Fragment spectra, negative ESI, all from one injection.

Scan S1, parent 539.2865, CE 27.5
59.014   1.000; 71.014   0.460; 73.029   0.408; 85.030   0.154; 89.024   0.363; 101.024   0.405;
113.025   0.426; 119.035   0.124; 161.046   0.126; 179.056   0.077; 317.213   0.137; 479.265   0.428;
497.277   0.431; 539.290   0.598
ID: No annotation.

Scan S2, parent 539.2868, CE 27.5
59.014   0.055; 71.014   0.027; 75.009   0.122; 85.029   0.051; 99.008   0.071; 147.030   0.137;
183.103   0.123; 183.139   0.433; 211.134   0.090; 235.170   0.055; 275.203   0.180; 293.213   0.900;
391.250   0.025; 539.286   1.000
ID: Best ion formula, uncertain: C28H43O10-.
Annotated peaks: 539.286 C28H43O10- (precursor); 293.213 C18H29O3-; 275.203 C18H27O2-; 235.170 C15H23O2-; 211.134 C12H19O3-; 183.139 C11H19O2-; 183.103 C10H15O3-; 147.030 C5H7O5-; 99.008 C4H3O3-; 85.029 C4H5O2-; 75.009 C2H3O3-; 59.014 C2H3O2-

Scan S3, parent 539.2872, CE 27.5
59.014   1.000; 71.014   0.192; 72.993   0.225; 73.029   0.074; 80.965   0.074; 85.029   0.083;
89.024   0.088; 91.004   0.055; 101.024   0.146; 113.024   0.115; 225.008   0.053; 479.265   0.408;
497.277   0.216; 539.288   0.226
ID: The ion is C28H43O10-.
Annotated peaks: 539.288 C28H43O10- (precursor); 497.277 C26H41O9-; 479.265 C26H39O8-; 113.024 C5H5O3-; 101.024 C4H5O3-; 91.004 C2H3O4-; 89.024 C3H5O3-; 85.029 C4H5O2-; 73.029 C3H5O2-; 72.993 C2HO3-; 71.014 C3H3O2-; 59.014 C2H3O2-

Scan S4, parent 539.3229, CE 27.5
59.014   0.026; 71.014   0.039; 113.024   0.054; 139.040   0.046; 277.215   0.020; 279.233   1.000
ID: Level 4: C29H47O9-.
Annotated peaks: 279.233 C18H31O2-; 139.040 C7H7O3-; 113.024 C5H5O3-

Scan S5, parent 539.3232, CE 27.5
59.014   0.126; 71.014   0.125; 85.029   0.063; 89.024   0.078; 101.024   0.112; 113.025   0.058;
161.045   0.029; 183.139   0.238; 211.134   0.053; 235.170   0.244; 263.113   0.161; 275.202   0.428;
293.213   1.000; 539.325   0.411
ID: Best ion formula, uncertain: C29H47O9-.
Annotated peaks: 539.325 C29H47O9- (precursor); 293.213 C18H29O3-; 275.202 C18H27O2-; 263.113 C11H19O7-; 235.170 C15H23O2-; 211.134 C12H19O3-; 183.139 C11H19O2-; 113.025 C5H5O3-; 101.024 C4H5O3-; 89.024 C3H5O3-; 85.029 C4H5O2-; 71.014 C3H3O2-; 59.014 C2H3O2-

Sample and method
Source given for the study: Coptis chinensis
Instrument: Q Exactive
Study: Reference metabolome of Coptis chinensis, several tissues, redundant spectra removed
